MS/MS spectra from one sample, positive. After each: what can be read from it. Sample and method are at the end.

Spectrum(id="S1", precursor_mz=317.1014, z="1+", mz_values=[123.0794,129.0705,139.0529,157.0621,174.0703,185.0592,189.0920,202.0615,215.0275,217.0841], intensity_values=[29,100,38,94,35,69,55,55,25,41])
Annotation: Not annotated. tR 4.7 min.

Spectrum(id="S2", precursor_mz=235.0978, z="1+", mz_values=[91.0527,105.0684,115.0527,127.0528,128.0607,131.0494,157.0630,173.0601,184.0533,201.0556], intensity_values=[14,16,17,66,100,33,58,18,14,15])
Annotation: C13H15O4+; most likely C13H14O4 as [M+H]+. No structure assigned. tR 4.8 min.
Fragment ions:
  91.0527 C7H7+
  105.0684 C8H9+
  115.0527 C9H7+
  127.0528 C10H7+
  128.0607 C10H8+•
  157.0630 C11H9O+ loss of C2H6O3

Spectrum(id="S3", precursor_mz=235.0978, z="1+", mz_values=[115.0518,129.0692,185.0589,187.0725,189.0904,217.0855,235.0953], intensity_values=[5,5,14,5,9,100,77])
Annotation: The ion is C13H15O4+. tR 4.8 min.
Fragment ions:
  129.0692 C10H9+
  185.0589 C12H9O2+ loss of CH6O2
  189.0904 C12H13O2+ loss of CH2O2
  217.0855 C13H13O3+ loss of H2O
  235.0953 precursor

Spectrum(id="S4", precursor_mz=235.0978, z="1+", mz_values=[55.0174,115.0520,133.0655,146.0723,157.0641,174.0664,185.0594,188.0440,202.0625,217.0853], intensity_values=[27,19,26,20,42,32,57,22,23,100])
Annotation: The ion is C13H15O4+. tR 4.8 min.
Fragment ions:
  55.0174 C3H3O+
  146.0723 C10H10O+•
  157.0641 C11H9O+ loss of C2H6O3
  174.0664 C11H10O2+•
  185.0594 C12H9O2+ loss of CH6O2
  217.0853 C13H13O3+ loss of H2O

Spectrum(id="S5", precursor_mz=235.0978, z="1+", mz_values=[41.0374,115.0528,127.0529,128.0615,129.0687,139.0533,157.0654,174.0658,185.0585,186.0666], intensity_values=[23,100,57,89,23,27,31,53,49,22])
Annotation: C13H15O4+; most likely C13H14O4 as [M+H]+. No structure assigned. tR 4.8 min.
Fragment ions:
  41.0374 C3H5+
  115.0528 C9H7+
  127.0529 C10H7+
  128.0615 C10H8+•
  129.0687 C10H9+
  139.0533 C11H7+ loss of C2H8O4
  174.0658 C11H10O2+•
  185.0585 C12H9O2+ loss of CH6O2
  186.0666 C12H10O2+•

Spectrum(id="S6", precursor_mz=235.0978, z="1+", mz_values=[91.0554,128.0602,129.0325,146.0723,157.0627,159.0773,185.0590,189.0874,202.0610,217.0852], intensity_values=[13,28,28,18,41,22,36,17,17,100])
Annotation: The ion is C13H15O4+. tR 4.8 min.
Fragment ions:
  128.0602 C10H8+•
  129.0325 C9H5O+
  146.0723 C10H10O+•
  157.0627 C11H9O+ loss of C2H6O3
  185.0590 C12H9O2+ loss of CH6O2
  202.0610 C12H10O3+•
  217.0852 C13H13O3+ loss of H2O

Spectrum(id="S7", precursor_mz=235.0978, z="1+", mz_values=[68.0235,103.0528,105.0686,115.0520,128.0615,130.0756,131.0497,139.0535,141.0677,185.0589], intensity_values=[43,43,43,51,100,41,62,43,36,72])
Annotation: The ion is C13H15O4+. tR 4.8 min.
Ranked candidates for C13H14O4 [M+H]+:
  Artemidiol, CCC(O)C(O)c1cc2ccccc2c(=O)o1 (0.13)
  none of these (0.87)
Fragment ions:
  103.0528 C8H7+
  105.0686 C8H9+
  128.0615 C10H8+•
  139.0535 C11H7+ loss of C2H8O4
  185.0589 C12H9O2+ loss of CH6O2

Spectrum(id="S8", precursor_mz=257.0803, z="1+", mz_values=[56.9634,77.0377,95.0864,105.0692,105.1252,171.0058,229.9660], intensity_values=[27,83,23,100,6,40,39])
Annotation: The ion is C13H14NaO4+. Another ion of the same compound would help confirm this. tR 4.8 min.
Fragment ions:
  77.0377 C6H5+
  105.0692 C8H9+

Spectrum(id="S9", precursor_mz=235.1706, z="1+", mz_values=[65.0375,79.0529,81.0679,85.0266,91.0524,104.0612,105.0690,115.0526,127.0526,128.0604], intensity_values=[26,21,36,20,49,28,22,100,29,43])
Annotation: The ion is C15H23O2+. tR 4.9 min.
Fragment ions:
  65.0375 C5H5+
  79.0529 C6H7+
  104.0612 C8H8+•
  105.0690 C8H9+
  115.0526 C9H7+
  127.0526 C10H7+
  128.0604 C10H8+•

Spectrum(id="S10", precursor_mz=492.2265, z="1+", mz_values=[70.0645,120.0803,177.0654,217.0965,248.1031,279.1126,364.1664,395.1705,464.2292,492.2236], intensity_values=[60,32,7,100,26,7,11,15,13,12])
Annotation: C26H30N5O5+; most likely C26H29N5O5 as [M+H]+. No structure assigned. Class: Carboxylic acids and derivatives. tR 5.0 min.
Ranked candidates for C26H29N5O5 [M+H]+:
  CC1NC(=O)CNC(=O)c2ccccc2NC(=O)C2CCCN2C(=O)C(Cc2ccccc2)NC1=O (in silico) (0.16)
  none of these (0.84)
Fragment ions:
  70.0645 C4H8N+
  120.0803 C8H10N+
  177.0654 C9H9N2O2+
  217.0965 C12H13N2O2+
  492.2236 precursor

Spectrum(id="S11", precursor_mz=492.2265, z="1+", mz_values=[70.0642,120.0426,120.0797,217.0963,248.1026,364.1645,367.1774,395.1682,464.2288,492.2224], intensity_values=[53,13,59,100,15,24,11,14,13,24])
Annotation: C26H30N5O5+; most likely C26H29N5O5 as [M+H]+. No structure assigned. Class: Carboxylic acids and derivatives. tR 5.0 min.
Ranked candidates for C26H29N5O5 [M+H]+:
  CC1NC(=O)CNC(=O)c2ccccc2NC(=O)C2CCCN2C(=O)C(Cc2ccccc2)NC1=O (in silico) (0.16)
  none of these (0.84)
Fragment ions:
  70.0642 C4H8N+
  120.0426 C7H6NO+
  120.0797 C8H10N+
  217.0963 C12H13N2O2+
  367.1774 C25H23N2O+
  395.1682 C21H23N4O4+ loss of C5H7NO
  464.2288 C25H30N5O4+ loss of CO
  492.2224 precursor

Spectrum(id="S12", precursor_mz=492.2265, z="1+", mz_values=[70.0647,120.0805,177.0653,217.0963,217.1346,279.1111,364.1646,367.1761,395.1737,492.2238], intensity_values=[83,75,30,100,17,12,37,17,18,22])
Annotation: C26H30N5O5+; most likely C26H29N5O5 as [M+H]+. No structure assigned. Class: Carboxylic acids and derivatives. tR 5.0 min.
Ranked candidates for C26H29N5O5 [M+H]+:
  CC1NC(=O)CNC(=O)c2ccccc2NC(=O)C2CCCN2C(=O)C(Cc2ccccc2)NC1=O (in silico) (0.16)
  none of these (0.84)
Fragment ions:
  70.0647 C4H8N+
  120.0805 C8H10N+
  177.0653 C9H9N2O2+
  217.0963 C12H13N2O2+
  279.1111 C17H15N2O2+
  395.1737 C24H21N5O+•
  492.2238 precursor

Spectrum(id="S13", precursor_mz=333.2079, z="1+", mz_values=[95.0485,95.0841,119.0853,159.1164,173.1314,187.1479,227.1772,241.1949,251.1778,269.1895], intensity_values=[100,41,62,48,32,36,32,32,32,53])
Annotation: The ion is C20H29O4+. tR 5.0 min.
Fragment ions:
  95.0485 C6H7O+
  95.0841 C7H11+
  119.0853 C9H11+
  159.1164 C12H15+
  173.1314 C13H17+
  187.1479 C14H19+
  227.1772 C17H23+
  251.1778 C19H23+ loss of CH6O4
  269.1895 C19H25O+ loss of CH2O2 + H2O

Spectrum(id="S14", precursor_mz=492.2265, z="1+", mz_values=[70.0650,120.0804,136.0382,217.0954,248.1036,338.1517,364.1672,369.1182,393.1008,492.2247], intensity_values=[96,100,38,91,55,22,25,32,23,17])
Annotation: C26H30N5O5+; most likely C26H29N5O5 as [M+H]+. No structure assigned. Class: Carboxylic acids and derivatives. tR 5.1 min.
Ranked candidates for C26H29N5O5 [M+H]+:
  CC1NC(=O)CNC(=O)c2ccccc2NC(=O)C2CCCN2C(=O)C(Cc2ccccc2)NC1=O (in silico) (0.16)
  none of these (0.84)
Fragment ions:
  70.0650 C4H8N+
  120.0804 C8H10N+
  136.0382 C7H6NO2+
  217.0954 C12H13N2O2+
  338.1517 C24H20NO+
  364.1672 C24H20N4+•
  369.1182 C18H17N4O5+
  492.2247 precursor

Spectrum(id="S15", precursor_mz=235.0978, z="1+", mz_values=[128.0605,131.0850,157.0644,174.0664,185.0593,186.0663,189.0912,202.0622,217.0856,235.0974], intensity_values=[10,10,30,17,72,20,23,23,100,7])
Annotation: C13H15O4+; most likely C13H14O4 as [M+H]+. No structure assigned. tR 5.1 min.
Fragment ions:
  131.0850 C10H11+
  157.0644 C11H9O+ loss of C2H6O3
  174.0664 C11H10O2+•
  185.0593 C12H9O2+ loss of CH6O2
  186.0663 C12H10O2+•
  202.0622 C12H10O3+•
  217.0856 C13H13O3+ loss of H2O
  235.0974 precursor

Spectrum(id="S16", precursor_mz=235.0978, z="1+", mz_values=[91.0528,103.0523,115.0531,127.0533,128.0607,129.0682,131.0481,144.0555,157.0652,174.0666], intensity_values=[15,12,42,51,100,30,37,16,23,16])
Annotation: C13H15O4+; most likely C13H14O4 as [M+H]+. No structure assigned. tR 5.1 min.
Fragment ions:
  91.0528 C7H7+
  115.0531 C9H7+
  127.0533 C10H7+
  128.0607 C10H8+•
  129.0682 C10H9+
  131.0481 C9H7O+
  144.0555 C10H8O+•
  174.0666 C11H10O2+•

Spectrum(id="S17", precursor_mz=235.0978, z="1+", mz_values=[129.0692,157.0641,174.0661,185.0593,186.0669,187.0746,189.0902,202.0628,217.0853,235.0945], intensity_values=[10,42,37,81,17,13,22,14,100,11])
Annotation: C13H15O4+; most likely C13H14O4 as [M+H]+. No structure assigned. tR 5.1 min.
Fragment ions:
  129.0692 C10H9+
  157.0641 C11H9O+ loss of C2H6O3
  174.0661 C11H10O2+•
  185.0593 C12H9O2+ loss of CH6O2
  186.0669 C12H10O2+•
  187.0746 C12H11O2+ loss of CH4O2
  189.0902 C12H13O2+ loss of CH2O2
  217.0853 C13H13O3+ loss of H2O
  235.0945 precursor

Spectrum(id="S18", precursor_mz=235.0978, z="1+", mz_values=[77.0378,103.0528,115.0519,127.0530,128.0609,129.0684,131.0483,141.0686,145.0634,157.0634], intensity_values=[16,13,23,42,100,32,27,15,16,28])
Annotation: The ion is C13H15O4+. tR 5.1 min.
Fragment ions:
  77.0378 C6H5+
  103.0528 C8H7+
  127.0530 C10H7+
  128.0609 C10H8+•
  129.0684 C10H9+
  131.0483 C9H7O+
  141.0686 C11H9+ loss of C2H6O4
  145.0634 C10H9O+ loss of C3H6O3
  157.0634 C11H9O+ loss of C2H6O3

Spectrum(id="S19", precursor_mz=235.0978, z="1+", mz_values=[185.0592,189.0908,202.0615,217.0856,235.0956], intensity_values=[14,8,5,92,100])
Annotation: C13H15O4+; most likely C13H14O4 as [M+H]+. No structure assigned. tR 5.1 min.
Fragment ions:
  185.0592 C12H9O2+ loss of CH6O2
  189.0908 C12H13O2+ loss of CH2O2
  217.0856 C13H13O3+ loss of H2O
  235.0956 precursor

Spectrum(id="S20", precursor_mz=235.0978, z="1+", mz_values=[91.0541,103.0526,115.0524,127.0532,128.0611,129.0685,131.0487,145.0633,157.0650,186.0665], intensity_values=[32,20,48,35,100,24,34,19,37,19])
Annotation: C13H15O4+; most likely C13H14O4 as [M+H]+. No structure assigned. tR 5.1 min.
Fragment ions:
  91.0541 C7H7+
  103.0526 C8H7+
  115.0524 C9H7+
  127.0532 C10H7+
  128.0611 C10H8+•
  129.0685 C10H9+
  131.0487 C9H7O+
  145.0633 C10H9O+ loss of C3H6O3
  186.0665 C12H10O2+•

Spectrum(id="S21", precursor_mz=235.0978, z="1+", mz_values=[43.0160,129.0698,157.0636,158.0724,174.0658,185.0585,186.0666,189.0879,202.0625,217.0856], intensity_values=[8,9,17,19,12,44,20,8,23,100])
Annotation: C13H15O4+; most likely C13H14O4 as [M+H]+. No structure assigned. tR 5.2 min.
Fragment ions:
  129.0698 C10H9+
  157.0636 C11H9O+ loss of C2H6O3
  158.0724 C11H10O+•
  174.0658 C11H10O2+•
  185.0585 C12H9O2+ loss of CH6O2
  186.0666 C12H10O2+•
  217.0856 C13H13O3+ loss of H2O

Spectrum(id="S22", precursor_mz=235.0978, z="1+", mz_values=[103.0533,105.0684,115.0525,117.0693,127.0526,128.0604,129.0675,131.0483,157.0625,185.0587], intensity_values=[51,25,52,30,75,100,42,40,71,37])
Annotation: C13H15O4+; most likely C13H14O4 as [M+H]+. No structure assigned. tR 5.2 min.
Fragment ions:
  103.0533 C8H7+
  105.0684 C8H9+
  115.0525 C9H7+
  117.0693 C9H9+
  127.0526 C10H7+
  128.0604 C10H8+•
  131.0483 C9H7O+
  185.0587 C12H9O2+ loss of CH6O2

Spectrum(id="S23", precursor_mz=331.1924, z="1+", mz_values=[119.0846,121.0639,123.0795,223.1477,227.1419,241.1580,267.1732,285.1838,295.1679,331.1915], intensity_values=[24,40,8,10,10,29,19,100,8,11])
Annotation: The ion is C20H27O4+. tR 5.2 min.
Fragment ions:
  119.0846 C9H11+
  121.0639 C8H9O+
  123.0795 C8H11O+
  223.1477 C17H19+
  227.1419 C16H19O+
  241.1580 C17H21O+ loss of C3H6O3
  267.1732 C19H23O+ loss of CH2O2 + H2O
  285.1838 C19H25O2+ loss of CH2O2
  295.1679 C20H23O2+ loss of 2 H2O
  331.1915 precursor

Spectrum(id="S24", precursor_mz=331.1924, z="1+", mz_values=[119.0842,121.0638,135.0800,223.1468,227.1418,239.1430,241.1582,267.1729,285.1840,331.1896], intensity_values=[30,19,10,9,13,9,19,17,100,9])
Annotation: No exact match. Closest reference: a known compound, CC1=C2CCC(C)C3(COC(c4ccoc4)C3=O)C2CC(=O)C1 ([M+H]+ 315.1591), shifted by +16.0313 (+CH4). Formula C20H26O4, [M+H]+. The scaffold is a hypothesis. tR 5.2 min.
Fragment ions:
  119.0842 C9H11+
  121.0638 C8H9O+
  135.0800 C9H11O+
  223.1468 C17H19+
  227.1418 C16H19O+
  241.1582 C17H21O+ loss of C3H6O3
  267.1729 C19H23O+ loss of CH2O2 + H2O
  285.1840 C19H25O2+ loss of CH2O2
  331.1896 precursor

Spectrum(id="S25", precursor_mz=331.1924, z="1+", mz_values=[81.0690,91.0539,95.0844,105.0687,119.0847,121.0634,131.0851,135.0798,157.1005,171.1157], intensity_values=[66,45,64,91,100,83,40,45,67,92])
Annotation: The ion is C20H27O4+. tR 5.2 min.
Fragment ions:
  81.0690 C6H9+
  91.0539 C7H7+
  95.0844 C7H11+
  105.0687 C8H9+
  119.0847 C9H11+
  121.0634 C8H9O+
  131.0851 C10H11+
  135.0798 C9H11O+
  157.1005 C12H13+
  171.1157 C13H15+

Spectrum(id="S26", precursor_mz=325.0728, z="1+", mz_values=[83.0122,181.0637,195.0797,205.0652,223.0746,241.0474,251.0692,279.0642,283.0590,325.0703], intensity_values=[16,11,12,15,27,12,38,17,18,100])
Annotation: The ion is C18H13O6+. tR 5.3 min.
Fragment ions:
  83.0122 C4H3O2+
  181.0637 C13H9O+
  195.0797 C14H11O+
  223.0746 C15H11O2+
  241.0474 C14H9O4+ loss of C4H4O2
  251.0692 C16H11O3+ loss of C2H2O3
  279.0642 C17H11O4+ loss of CH2O2
  283.0590 C16H11O5+ loss of C2H2O
  325.0703 precursor

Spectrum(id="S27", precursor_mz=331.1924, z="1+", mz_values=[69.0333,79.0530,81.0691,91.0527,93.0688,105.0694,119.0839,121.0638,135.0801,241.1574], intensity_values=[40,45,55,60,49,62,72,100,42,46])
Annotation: The ion is C20H27O4+. tR 5.3 min.
Fragment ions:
  69.0333 C4H5O+
  79.0530 C6H7+
  81.0691 C6H9+
  91.0527 C7H7+
  93.0688 C7H9+
  105.0694 C8H9+
  119.0839 C9H11+
  121.0638 C8H9O+
  135.0801 C9H11O+
  241.1574 C17H21O+ loss of C3H6O3

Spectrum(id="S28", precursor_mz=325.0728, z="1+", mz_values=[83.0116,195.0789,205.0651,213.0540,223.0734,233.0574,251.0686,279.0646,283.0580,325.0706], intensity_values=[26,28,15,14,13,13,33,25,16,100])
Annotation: C18H13O6+; most likely C18H12O6 as [M+H]+. No structure assigned. tR 5.4 min.
Ranked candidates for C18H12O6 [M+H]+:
  SMA-76a, Cc1cc(O)cc2oc3cc4cc(=O)cc(O)c4c(O)c3c(O)c12 (0.12)
  O=C1c2c(O)cc(O)cc2Cc2cc3cc(O)cc(O)c3c(O)c21 (in silico) (0.09)
  none of these (0.79)
Fragment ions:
  83.0116 C4H3O2+
  195.0789 C14H11O+
  213.0540 C13H9O3+
  223.0734 C15H11O2+
  233.0574 C16H9O2+ loss of C2H4O4
  251.0686 C16H11O3+ loss of C2H2O3
  279.0646 C17H11O4+ loss of CH2O2
  283.0580 C16H11O5+ loss of C2H2O
  325.0706 precursor

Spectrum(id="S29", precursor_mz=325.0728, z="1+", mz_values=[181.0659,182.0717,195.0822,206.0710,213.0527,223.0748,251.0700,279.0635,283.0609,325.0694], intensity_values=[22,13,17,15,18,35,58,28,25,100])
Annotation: C18H13O6+; most likely C18H12O6 as [M+H]+. No structure assigned. tR 5.4 min.
Ranked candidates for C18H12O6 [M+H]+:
  SMA-76a, Cc1cc(O)cc2oc3cc4cc(=O)cc(O)c4c(O)c3c(O)c12 (0.12)
  O=C1c2c(O)cc(O)cc2Cc2cc3cc(O)cc(O)c3c(O)c21 (in silico) (0.09)
  none of these (0.79)
Fragment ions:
  182.0717 C13H10O+•
  206.0710 C15H10O+•
  213.0527 C13H9O3+
  223.0748 C15H11O2+
  251.0700 C16H11O3+ loss of C2H2O3
  279.0635 C17H11O4+ loss of CH2O2
  325.0694 precursor

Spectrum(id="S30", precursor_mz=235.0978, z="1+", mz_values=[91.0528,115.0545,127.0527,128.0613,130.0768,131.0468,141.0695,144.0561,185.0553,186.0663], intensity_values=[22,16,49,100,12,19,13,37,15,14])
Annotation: C13H15O4+; most likely C13H14O4 as [M+H]+. No structure assigned. tR 5.5 min.
Fragment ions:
  91.0528 C7H7+
  127.0527 C10H7+
  128.0613 C10H8+•
  130.0768 C10H10+•
  141.0695 C11H9+ loss of C2H6O4
  144.0561 C10H8O+•
  186.0663 C12H10O2+•

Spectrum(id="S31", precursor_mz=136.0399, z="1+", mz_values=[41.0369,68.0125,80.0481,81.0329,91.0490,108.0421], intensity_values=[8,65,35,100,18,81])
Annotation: The ion is C7H6NO2+. tR 5.5 min.
Fragment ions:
  68.0125 C3H2NO+ loss of C4H4O
  80.0481 C5H6N+ loss of C2O2
  81.0329 C5H5O+ loss of C2HNO

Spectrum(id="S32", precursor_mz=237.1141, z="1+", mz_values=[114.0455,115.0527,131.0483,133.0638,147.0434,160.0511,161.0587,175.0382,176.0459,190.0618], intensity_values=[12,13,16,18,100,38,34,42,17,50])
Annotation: C13H17O4+; most likely C13H16O4 as [M+H]+. No structure assigned. tR 5.6 min.
Fragment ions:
  114.0455 C9H6+•
  115.0527 C9H7+
  131.0483 C9H7O+
  133.0638 C9H9O+
  147.0434 C9H7O2+ loss of C4H10O2
  160.0511 C10H8O2+•
  161.0587 C10H9O2+ loss of C3H8O2
  175.0382 C10H7O3+ loss of C3H10O
  176.0459 C10H8O3+•
  190.0618 C11H10O3+•

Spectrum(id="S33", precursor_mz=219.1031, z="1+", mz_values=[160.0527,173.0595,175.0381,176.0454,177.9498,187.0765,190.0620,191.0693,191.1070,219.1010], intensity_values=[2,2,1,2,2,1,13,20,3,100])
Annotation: The ion is C13H15O3+. tR 5.6 min.
Fragment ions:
  173.0595 C11H9O2+ loss of C2H6O
  175.0381 C10H7O3+ loss of C3H8
  190.0620 C11H10O3+•
  191.0693 C11H11O3+ loss of C2H4
  219.1010 precursor

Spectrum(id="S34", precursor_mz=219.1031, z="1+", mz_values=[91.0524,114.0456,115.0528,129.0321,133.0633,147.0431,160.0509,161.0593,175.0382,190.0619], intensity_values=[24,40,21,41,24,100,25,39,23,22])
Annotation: The ion is C13H15O3+. tR 5.6 min.
Fragment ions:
  114.0456 C9H6+•
  115.0528 C9H7+
  129.0321 C9H5O+ loss of C4H10O2
  133.0633 C9H9O+ loss of C4H6O2
  147.0431 C9H7O2+ loss of C4H8O
  160.0509 C10H8O2+•
  161.0593 C10H9O2+ loss of C3H6O
  175.0382 C10H7O3+ loss of C3H8
  190.0619 C11H10O3+•

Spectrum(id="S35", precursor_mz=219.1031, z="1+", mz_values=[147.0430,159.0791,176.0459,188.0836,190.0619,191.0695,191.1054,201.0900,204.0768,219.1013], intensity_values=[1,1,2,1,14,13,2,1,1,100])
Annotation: The ion is C13H15O3+. tR 5.6 min.
Fragment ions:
  147.0430 C9H7O2+ loss of C4H8O
  159.0791 C11H11O+ loss of C2H4O2
  176.0459 C10H8O3+•
  190.0619 C11H10O3+•
  191.0695 C11H11O3+ loss of C2H4
  191.1054 C12H15O2+ loss of CO
  201.0900 C13H13O2+ loss of H2O
  219.1013 precursor

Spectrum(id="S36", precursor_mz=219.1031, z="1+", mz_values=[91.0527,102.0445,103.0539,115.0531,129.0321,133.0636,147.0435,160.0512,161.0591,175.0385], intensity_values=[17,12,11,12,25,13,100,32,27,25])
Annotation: The ion is C13H15O3+. tR 5.6 min.
Fragment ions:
  91.0527 C7H7+
  103.0539 C8H7+
  115.0531 C9H7+
  129.0321 C9H5O+ loss of C4H10O2
  133.0636 C9H9O+ loss of C4H6O2
  147.0435 C9H7O2+ loss of C4H8O
  160.0512 C10H8O2+•
  161.0591 C10H9O2+ loss of C3H6O
  175.0385 C10H7O3+ loss of C3H8

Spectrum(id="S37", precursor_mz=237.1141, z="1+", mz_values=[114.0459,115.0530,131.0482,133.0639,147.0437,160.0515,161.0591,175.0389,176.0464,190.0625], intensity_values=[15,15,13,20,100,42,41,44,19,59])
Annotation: C13H17O4+; most likely C13H16O4 as [M+H]+. No structure assigned. tR 5.6 min.
Fragment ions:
  114.0459 C9H6+•
  115.0530 C9H7+
  131.0482 C9H7O+
  133.0639 C9H9O+
  147.0437 C9H7O2+ loss of C4H10O2
  160.0515 C10H8O2+•
  161.0591 C10H9O2+ loss of C3H8O2
  176.0464 C10H8O3+•

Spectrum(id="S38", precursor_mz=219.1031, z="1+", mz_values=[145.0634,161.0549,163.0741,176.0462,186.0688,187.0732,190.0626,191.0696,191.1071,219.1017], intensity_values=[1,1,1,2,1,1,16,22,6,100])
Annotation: No confident match or formula. tR 5.6 min.

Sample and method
Organism or sample type: Aspergillus parvulus
Mass spectrometer: 6545 Q-TOF LC/MS
Strain: IBT 22039
Medium: potato dextrose agar
Setting: agar plate screening
Study: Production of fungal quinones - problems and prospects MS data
